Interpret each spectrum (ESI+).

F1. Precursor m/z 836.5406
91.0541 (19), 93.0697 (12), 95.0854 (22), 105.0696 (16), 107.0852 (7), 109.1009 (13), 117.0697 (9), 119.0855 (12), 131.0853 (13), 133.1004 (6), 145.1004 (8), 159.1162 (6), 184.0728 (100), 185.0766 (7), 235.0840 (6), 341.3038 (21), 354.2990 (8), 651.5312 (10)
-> Likely formula C46H78NO10P ([M+H]+, ion C46H79NO10P+). Likely class: Glycerophospholipids. Observed at 3107 s.
Peaks: 91.0541 = C7H7+; 93.0697 = C7H9+; 95.0854 = C7H11+; 105.0696 = C8H9+; 107.0852 = C8H11+; 109.1009 = C8H13+; 117.0697 = C9H9+; 119.0855 = C9H11+; 131.0853 = C10H11+; 133.1004 = C10H13+; 145.1004 = C11H13+; 159.1162 = C12H15+; 184.0728 = C5H15NO4P+; 341.3038 = C21H41O3+; 354.2990 = C21H40NO3+

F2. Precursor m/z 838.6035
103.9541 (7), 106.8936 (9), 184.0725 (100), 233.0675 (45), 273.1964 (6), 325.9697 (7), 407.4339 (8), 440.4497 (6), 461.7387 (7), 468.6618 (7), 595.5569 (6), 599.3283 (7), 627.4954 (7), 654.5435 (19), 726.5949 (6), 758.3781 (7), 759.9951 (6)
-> No annotation. Observed at 3140 s.

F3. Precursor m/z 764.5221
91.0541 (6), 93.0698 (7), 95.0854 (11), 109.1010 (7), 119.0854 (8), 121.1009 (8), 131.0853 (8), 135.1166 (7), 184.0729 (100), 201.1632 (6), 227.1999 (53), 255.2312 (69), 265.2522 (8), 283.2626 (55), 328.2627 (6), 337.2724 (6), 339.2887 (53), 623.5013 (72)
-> Formula only (level 4): ion C43H75NO8P+; adduct uncertain. Observed at 3214 s.
Peaks: 91.0541 = C7H7+; 93.0698 = C7H9+; 95.0854 = C7H11+; 109.1010 = C8H13+; 119.0854 = C9H11+; 121.1009 = C9H13+; 131.0853 = C10H11+; 135.1166 = C10H15+; 184.0729 = C5H15NO4P+; 201.1632 = C15H21+; 227.1999 = C14H27O2+; 255.2312 = C16H31O2+; 265.2522 = C18H33O+; 283.2626 = C18H35O2+; 328.2627 = C22H34NO+; 337.2724 = C21H37O3+; 339.2887 = C21H39O3+; 623.5013 = C41H67O4+ (loss of C2H8NO4P)

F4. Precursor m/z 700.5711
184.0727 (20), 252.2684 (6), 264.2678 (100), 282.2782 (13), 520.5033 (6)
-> Lipid: HexCer 18:1;O2/16:0 (C40H77NO8, [M+H]+). Observed at 3223 s.
Peaks: 252.2684 = C17H34N+; 264.2678 = C18H34N+; 282.2782 = C18H36NO+

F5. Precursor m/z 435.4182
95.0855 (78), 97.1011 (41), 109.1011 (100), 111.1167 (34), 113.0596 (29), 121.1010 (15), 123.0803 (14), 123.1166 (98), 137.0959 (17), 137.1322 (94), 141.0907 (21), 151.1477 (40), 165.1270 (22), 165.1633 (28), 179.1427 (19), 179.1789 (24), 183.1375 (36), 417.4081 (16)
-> The ion is C29H55O2+. Observed at 3227 s.
Peaks: 95.0855 = C7H11+; 97.1011 = C7H13+; 109.1011 = C8H13+; 111.1167 = C8H15+; 113.0596 = C6H9O2+; 121.1010 = C9H13+; 123.0803 = C8H11O+; 123.1166 = C9H15+; 137.0959 = C9H13O+; 137.1322 = C10H17+; 141.0907 = C8H13O2+; 151.1477 = C11H19+; 165.1270 = C11H17O+; 165.1633 = C12H21+; 179.1427 = C12H19O+; 179.1789 = C13H23+; 183.1375 = C11H19O2+; 417.4081 = C29H53O+ (loss of H2O)

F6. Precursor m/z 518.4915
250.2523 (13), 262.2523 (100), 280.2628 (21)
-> The ion is C34H64NO2+. Likely class: Sphingolipids. Observed at 3275 s.
Peaks: 250.2523 = C17H32N+; 262.2523 = C18H32N+; 280.2628 = C18H34NO+

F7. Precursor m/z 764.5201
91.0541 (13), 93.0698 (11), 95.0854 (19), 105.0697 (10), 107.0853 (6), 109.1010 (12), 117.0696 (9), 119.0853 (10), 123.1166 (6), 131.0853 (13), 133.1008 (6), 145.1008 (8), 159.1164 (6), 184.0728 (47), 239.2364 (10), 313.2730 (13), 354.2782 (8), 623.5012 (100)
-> The ion is C43H75NO8P+. Likely class: Glycerophospholipids. Observed at 3279 s.
Peaks: 91.0541 = C7H7+; 93.0698 = C7H9+; 95.0854 = C7H11+; 105.0697 = C8H9+; 107.0853 = C8H11+; 109.1010 = C8H13+; 117.0696 = C9H9+; 119.0853 = C9H11+; 123.1166 = C9H15+; 131.0853 = C10H11+; 133.1008 = C10H13+; 145.1008 = C11H13+; 159.1164 = C12H15+; 184.0728 = C5H15NO4P+; 239.2364 = C16H31O+; 313.2730 = C19H37O3+; 623.5012 = C41H67O4+ (loss of C2H8NO4P)

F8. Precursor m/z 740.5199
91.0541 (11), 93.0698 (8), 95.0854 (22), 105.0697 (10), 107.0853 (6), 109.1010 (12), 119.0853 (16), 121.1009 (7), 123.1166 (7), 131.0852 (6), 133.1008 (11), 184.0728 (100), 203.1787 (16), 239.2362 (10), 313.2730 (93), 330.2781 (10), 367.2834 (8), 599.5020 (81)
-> The ion is C41H75NO8P+. Likely class: Glycerophospholipids. Observed at 3296 s.
Peaks: 91.0541 = C7H7+; 93.0698 = C7H9+; 95.0854 = C7H11+; 105.0697 = C8H9+; 107.0853 = C8H11+; 109.1010 = C8H13+; 119.0853 = C9H11+; 121.1009 = C9H13+; 123.1166 = C9H15+; 131.0852 = C10H11+; 133.1008 = C10H13+; 184.0728 = C5H15NO4P+; 203.1787 = C15H23+; 239.2362 = C16H31O+; 313.2730 = C19H37O3+; 330.2781 = C22H36NO+; 367.2834 = C22H39O4+; 599.5020 = C39H67O4+ (loss of C2H8NO4P)

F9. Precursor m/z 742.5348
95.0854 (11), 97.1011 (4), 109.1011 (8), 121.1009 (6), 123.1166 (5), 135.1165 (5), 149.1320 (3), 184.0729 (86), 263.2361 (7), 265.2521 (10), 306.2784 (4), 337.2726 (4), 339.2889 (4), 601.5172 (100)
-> The ion is C41H77NO8P+. Likely class: Glycerophospholipids. Observed at 3335 s.
Peaks: 95.0854 = C7H11+; 97.1011 = C7H13+; 109.1011 = C8H13+; 121.1009 = C9H13+; 123.1166 = C9H15+; 135.1165 = C10H15+; 184.0729 = C5H15NO4P+; 263.2361 = C18H31O+; 265.2521 = C18H33O+; 601.5172 = C39H69O4+ (loss of C2H8NO4P)

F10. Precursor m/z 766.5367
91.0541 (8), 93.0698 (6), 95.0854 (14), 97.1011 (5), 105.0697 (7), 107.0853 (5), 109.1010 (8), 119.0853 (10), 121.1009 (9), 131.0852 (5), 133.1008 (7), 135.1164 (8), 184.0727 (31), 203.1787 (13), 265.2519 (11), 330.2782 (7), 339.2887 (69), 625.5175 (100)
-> The ion is C43H77NO8P+. Observed at 3344 s.
Peaks: 91.0541 = C7H7+; 93.0698 = C7H9+; 95.0854 = C7H11+; 97.1011 = C7H13+; 105.0697 = C8H9+; 107.0853 = C8H11+; 109.1010 = C8H13+; 119.0853 = C9H11+; 121.1009 = C9H13+; 131.0852 = C10H11+; 133.1008 = C10H13+; 135.1164 = C10H15+; 184.0727 = C5H15NO4P+; 203.1787 = C15H23+; 265.2519 = C18H33O+; 330.2782 = C22H36NO+; 339.2887 = C21H39O3+; 625.5175 = C41H69O4+ (loss of C2H8NO4P)

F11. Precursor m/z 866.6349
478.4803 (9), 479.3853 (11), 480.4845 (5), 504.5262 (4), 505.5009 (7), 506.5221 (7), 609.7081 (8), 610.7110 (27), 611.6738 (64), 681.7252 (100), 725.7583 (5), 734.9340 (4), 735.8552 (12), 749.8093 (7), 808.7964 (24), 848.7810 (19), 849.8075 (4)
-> Unknown. Observed at 3357 s.

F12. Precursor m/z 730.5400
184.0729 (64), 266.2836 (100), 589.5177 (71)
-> The ion is C40H77NO8P+. Likely class: Glycerophospholipids. Observed at 3378 s.
Peaks: 184.0729 = C5H15NO4P+; 266.2836 = C18H36N+; 589.5177 = C38H69O4+ (loss of C2H8NO4P)

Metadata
Species: Homo sapiens
Mass spectrometer: LTQ Orbitrap Velos
Method: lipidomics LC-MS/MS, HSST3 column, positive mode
Time: 24 h
Material: primary lung fibroblasts
Treatment: icMERS-CoV infection
Dataset: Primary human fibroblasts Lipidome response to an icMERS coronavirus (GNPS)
